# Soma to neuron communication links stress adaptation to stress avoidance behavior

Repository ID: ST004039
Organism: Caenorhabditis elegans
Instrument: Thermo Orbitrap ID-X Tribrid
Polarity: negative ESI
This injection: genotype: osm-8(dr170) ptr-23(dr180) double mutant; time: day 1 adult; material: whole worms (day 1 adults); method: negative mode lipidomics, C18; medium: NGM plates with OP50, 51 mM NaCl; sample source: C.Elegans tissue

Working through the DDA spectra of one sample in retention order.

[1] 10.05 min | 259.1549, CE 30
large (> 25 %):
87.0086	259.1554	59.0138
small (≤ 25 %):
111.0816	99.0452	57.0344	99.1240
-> Ion formula C13H23O5-; adduct and structure open. (p = 1.00).
Fragment ions: 57.0344: C3H5O-; 59.0138: C2H3O2-; 87.0086: C3H3O3-; 99.0452: C5H7O2-; 111.0816: C7H11O-; 259.1554: C13H23O5- (precursor)

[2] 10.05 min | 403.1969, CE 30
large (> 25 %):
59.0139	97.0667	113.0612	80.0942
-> Ion formula C19H31O9-; adduct and structure open. (p = 0.99).
Fragment ions: 59.0139: C2H3O2-; 97.0667: C6H9O-; 113.0612: C6H9O2-

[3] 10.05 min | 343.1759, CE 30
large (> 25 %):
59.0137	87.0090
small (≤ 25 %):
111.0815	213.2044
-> Ion formula C17H27O7-; adduct and structure open. (p = 0.97).
Fragment ions: 59.0137: C2H3O2-; 87.0090: C3H3O3-; 111.0815: C7H11O-

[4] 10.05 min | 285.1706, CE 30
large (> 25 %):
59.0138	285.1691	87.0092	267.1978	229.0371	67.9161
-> Ion formula C15H25O5-; adduct and structure open. (p = 0.91).
Fragment ions: 59.0138: C2H3O2-; 87.0092: C3H3O3-; 285.1691: C15H25O5- (precursor)

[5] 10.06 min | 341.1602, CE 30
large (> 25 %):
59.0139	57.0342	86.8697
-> Ion formula C17H25O7-; adduct and structure open. (p = 0.94).
Fragment ions: 57.0342: C3H5O-; 59.0139: C2H3O2-

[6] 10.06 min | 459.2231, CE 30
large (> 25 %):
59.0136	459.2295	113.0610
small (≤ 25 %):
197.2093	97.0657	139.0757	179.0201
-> Ion formula C22H35O10-; adduct and structure open. (p = 0.93).
Fragment ions: 59.0136: C2H3O2-; 97.0657: C6H9O-; 113.0610: C6H9O2-; 139.0757: C8H11O2-; 179.0201: C5H7O7-

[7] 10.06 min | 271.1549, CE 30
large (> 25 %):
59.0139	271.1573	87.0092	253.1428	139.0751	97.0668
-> Ion formula C14H23O5-; adduct and structure open. (p = 0.90).
Fragment ions: 59.0139: C2H3O2-; 87.0092: C3H3O3-; 97.0668: C6H9O-; 271.1573: C14H23O5- (precursor)

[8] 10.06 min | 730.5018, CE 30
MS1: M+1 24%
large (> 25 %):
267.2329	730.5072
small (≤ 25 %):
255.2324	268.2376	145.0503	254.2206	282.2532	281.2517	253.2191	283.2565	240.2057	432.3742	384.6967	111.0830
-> Unknown.

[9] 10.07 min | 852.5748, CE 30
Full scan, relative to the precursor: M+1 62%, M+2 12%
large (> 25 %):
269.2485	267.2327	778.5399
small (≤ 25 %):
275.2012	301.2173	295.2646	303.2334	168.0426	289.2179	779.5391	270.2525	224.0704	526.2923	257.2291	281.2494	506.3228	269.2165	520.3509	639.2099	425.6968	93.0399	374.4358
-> [M+CH3COO]- of PC 37:5, C45H80NO8P (rule-based lipid annotation). Sum composition; the individual chains are not resolved.
Fragment ions: 168.0426: C4H11NO4P-; 267.2327: C17H31O2-; 269.2485: C17H33O2-; 275.2012: C18H27O2-; 289.2179: C19H29O2-; 295.2646: C19H35O2-; 301.2173: C20H29O2-; 303.2334: C20H31O2-; 778.5399: C44H77NO8P- loss of C3H6O2

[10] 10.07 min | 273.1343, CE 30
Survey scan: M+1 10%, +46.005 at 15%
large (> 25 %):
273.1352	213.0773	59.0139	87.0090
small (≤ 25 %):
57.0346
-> Ion formula C13H21O6-; adduct and structure open. (p = 1.00).
Fragment ions: 57.0346: C3H5O-; 59.0139: C2H3O2-; 87.0090: C3H3O3-; 213.0773: C10H13O5- loss of C3H8O; 273.1352: C13H21O6- (precursor)

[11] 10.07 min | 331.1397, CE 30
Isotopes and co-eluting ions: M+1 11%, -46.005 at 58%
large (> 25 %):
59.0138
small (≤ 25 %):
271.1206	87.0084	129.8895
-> Ion formula C15H23O8-; adduct and structure open. (p = 0.99).
Fragment ions: 59.0138: C2H3O2-; 87.0084: C3H3O3-

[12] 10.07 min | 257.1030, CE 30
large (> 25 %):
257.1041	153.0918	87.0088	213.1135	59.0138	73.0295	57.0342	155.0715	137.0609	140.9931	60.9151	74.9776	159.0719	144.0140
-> Ion formula C12H17O6-; adduct and structure open. (p = 0.99).
Fragment ions: 57.0342: C3H5O-; 59.0138: C2H3O2-; 73.0295: C3H5O2-; 87.0088: C3H3O3-; 137.0609: C8H9O2-; 153.0918: C9H13O2-; 155.0715: C8H11O3-; 213.1135: C11H17O4- loss of CO2; 257.1041: C12H17O6- (precursor)

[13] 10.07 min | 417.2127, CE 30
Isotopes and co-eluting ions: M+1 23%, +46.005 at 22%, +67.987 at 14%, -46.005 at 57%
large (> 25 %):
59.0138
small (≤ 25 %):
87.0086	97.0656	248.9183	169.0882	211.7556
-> Ion formula C20H33O9-; adduct and structure open. (p = 0.97).
Fragment ions: 59.0138: C2H3O2-; 87.0086: C3H3O3-; 97.0656: C6H9O-

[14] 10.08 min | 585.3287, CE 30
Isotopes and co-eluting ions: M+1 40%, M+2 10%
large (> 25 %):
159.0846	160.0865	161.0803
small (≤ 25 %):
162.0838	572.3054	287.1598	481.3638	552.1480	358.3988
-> Unknown.

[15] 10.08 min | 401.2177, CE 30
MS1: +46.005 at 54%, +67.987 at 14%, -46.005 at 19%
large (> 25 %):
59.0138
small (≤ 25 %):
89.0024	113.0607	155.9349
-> Ion formula C20H33O8-; adduct and structure open. (p = 0.90).
Fragment ions: 59.0138: C2H3O2-; 113.0607: C6H9O2-

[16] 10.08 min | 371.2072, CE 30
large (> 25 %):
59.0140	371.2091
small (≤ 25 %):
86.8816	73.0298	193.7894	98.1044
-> Ion formula C19H31O7-; adduct and structure open. (p = 0.93).
Fragment ions: 59.0140: C2H3O2-; 73.0298: C3H5O2-; 371.2091: C19H31O7- (precursor)

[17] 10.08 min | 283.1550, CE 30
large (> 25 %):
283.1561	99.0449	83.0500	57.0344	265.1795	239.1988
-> Ion formula C15H23O5-; adduct and structure open. (p = 0.97).
Fragment ions: 57.0344: C3H5O-; 83.0500: C5H7O-; 99.0449: C5H7O2-; 283.1561: C15H23O5- (precursor)

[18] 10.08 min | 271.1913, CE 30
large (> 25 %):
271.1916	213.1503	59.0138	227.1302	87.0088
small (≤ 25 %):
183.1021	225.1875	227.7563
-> Ion formula C15H27O4-; adduct and structure open. (p = 1.00).
Fragment ions: 59.0138: C2H3O2-; 87.0088: C3H3O3-; 183.1021: C10H15O3- loss of C5H12O; 213.1503: C12H21O3- loss of C3H6O; 271.1916: C15H27O4- (precursor)

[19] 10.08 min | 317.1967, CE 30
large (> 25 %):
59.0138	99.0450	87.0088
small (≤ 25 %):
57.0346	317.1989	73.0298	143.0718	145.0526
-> Ion formula C16H29O6-; adduct and structure open. (p = 0.98).
Fragment ions: 57.0346: C3H5O-; 59.0138: C2H3O2-; 73.0298: C3H5O2-; 87.0088: C3H3O3-; 99.0450: C5H7O2-; 143.0718: C7H11O3-; 317.1989: C16H29O6- (precursor)

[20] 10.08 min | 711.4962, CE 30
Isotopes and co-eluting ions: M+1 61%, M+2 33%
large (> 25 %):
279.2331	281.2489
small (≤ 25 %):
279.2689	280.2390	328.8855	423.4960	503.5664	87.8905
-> C40H72O8P-; most likely C40H73O8P as [M-H]-. No structure assigned. Likely class: Glycerophospholipids. (p = 0.98).
Fragment ions: 279.2331: C18H31O2-; 279.2689: C19H35O-; 281.2489: C18H33O2-
Ranked candidates for C40H73O8P [M-H]-: CCCCCC=CCC=CCCCCCCCC(=O)OCC(COP(=O)(O)OC)OC(=O)CCCCCCCC=CCCCCCCCC (in silico): 0.10; CCCCCC=CCC=CCCCCCCCCCC(=O)OC(COC(=O)CCCCCCCC=CCCCCCC)COP(=O)(O)OC: 0.04; CCCCCC=CCC=CCCCCCCCC(=O)OC(COC(=O)CCCCCCCC=CCCCCCCC)COP(=O)(O)OCC: 0.03; not listed: 0.83

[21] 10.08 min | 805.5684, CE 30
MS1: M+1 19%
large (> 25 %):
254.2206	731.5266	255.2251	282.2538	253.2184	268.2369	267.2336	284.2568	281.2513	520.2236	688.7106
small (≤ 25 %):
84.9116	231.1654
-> Unknown.

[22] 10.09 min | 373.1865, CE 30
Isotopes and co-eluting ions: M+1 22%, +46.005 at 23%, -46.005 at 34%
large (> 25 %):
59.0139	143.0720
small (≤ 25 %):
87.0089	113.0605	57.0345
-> Ion formula C18H29O8-; adduct and structure open. (p = 0.98).
Fragment ions: 57.0345: C3H5O-; 59.0139: C2H3O2-; 87.0089: C3H3O3-; 113.0605: C6H9O2-; 143.0720: C7H11O3-
